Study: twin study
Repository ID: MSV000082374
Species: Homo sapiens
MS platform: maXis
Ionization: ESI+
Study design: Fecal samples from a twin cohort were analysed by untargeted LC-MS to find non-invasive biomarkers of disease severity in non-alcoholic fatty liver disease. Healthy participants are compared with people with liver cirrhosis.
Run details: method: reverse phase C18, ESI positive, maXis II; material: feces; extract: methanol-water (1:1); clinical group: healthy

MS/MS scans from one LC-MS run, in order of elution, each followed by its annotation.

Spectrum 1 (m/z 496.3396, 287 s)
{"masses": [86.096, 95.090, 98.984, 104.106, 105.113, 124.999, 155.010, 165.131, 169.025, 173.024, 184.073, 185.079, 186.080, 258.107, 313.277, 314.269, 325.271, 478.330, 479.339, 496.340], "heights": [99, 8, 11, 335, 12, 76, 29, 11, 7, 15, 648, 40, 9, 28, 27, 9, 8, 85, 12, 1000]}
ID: Fragments are those of a lysophosphatidylcholine. Mass fits LPC 16:0, C24H50NO7P, as [M+H]+.
Peaks:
- m/z 496.340 C24H51NO7P+ precursor
- m/z 478.330 C24H49NO6P+ loss of H2O
- m/z 184.073 C5H15NO4P+
- m/z 155.010 C3H8O5P+
- m/z 124.999 C2H6O4P+
- m/z 104.106 C5H14NO+
- m/z 86.096 C5H12N+

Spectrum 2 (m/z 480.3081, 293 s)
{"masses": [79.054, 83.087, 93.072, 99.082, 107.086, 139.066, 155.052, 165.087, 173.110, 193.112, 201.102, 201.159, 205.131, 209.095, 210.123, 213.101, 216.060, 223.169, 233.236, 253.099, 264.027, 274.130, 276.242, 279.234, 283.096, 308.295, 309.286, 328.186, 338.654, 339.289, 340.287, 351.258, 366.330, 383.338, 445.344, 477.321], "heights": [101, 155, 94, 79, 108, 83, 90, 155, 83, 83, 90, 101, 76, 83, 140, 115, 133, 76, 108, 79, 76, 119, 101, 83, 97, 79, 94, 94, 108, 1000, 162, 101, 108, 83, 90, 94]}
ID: Level 3: LPE 18:1 | C23H46NO7P | [M+H]+.
Peaks:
- m/z 339.289 C21H39O3+
- m/z 328.186 C13H31NO6P+
- m/z 308.295 C20H38NO+
- m/z 223.169 C14H23O2+
- m/z 209.095 C15H13O+
- m/z 107.086 C8H11+
- m/z 79.054 C6H7+

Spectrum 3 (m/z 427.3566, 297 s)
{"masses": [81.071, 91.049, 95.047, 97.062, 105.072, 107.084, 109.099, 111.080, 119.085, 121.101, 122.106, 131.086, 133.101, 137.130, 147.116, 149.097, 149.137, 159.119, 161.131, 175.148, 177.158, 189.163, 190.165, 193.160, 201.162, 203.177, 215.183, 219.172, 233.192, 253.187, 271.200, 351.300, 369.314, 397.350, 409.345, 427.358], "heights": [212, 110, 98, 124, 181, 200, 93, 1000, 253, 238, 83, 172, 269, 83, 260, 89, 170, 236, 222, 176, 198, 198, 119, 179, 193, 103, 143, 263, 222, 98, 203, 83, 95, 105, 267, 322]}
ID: The ion is C29H47O2+.
Peaks:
- m/z 427.358 C29H47O2+ precursor
- m/z 409.345 C29H45O+ loss of H2O
- m/z 369.314 C26H41O+ loss of C3H6O
- m/z 189.163 C14H21+
- m/z 175.148 C13H19+
- m/z 161.131 C12H17+
- m/z 147.116 C11H15+
- m/z 133.101 C10H13+
- m/z 121.101 C9H13+
- m/z 119.085 C9H11+
- m/z 111.080 C7H11O+
- m/z 107.084 C8H11+

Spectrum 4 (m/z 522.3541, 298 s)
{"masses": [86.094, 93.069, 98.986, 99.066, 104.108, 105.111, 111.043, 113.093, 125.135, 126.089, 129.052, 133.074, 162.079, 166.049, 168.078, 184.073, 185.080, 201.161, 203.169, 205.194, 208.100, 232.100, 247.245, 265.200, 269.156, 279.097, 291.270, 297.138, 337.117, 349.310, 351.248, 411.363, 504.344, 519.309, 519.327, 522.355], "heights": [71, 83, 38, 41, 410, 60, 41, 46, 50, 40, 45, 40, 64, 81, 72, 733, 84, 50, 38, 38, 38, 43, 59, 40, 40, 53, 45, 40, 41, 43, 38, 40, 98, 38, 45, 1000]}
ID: The ion is C26H53NO7P+.
Peaks:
- m/z 522.355 C26H53NO7P+ precursor
- m/z 504.344 C26H51NO6P+ loss of H2O
- m/z 349.310 C23H41O2+
- m/z 279.097 C11H20O6P+
- m/z 205.194 C15H25+
- m/z 184.073 C5H15NO4P+
- m/z 168.078 C5H15NO3P+
- m/z 166.049 C8H8NO3+
- m/z 93.069 C7H9+

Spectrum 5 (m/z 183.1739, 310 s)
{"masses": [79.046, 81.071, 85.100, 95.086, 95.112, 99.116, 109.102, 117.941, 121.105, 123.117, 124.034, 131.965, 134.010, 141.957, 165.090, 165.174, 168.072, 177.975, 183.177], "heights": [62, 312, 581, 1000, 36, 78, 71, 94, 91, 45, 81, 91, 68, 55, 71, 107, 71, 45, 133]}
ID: The ion is C12H23O+.
Candidates, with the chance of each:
- Dodecanoic acid, CCCCCCCCCCCC(=O)O as [M+H-H2O]+ (0.20)
- Geosmin, CC1CCCC2(C)CCCCC12O as [M+H]+ (0.18)
- 6,10-dimethylbicyclo[4.4.0]decan-3-ol, CC1CCCC2(C)CCC(O)CC12 as [M+H]+ (0.04)
- other (0.58)
Peaks:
- m/z 123.117 C9H15+ loss of C3H8O
- m/z 99.116 C7H15+ loss of C5H8O
- m/z 95.086 C7H11+ loss of C5H12O
- m/z 85.100 C6H13+ loss of C6H10O
- m/z 81.071 C6H9+
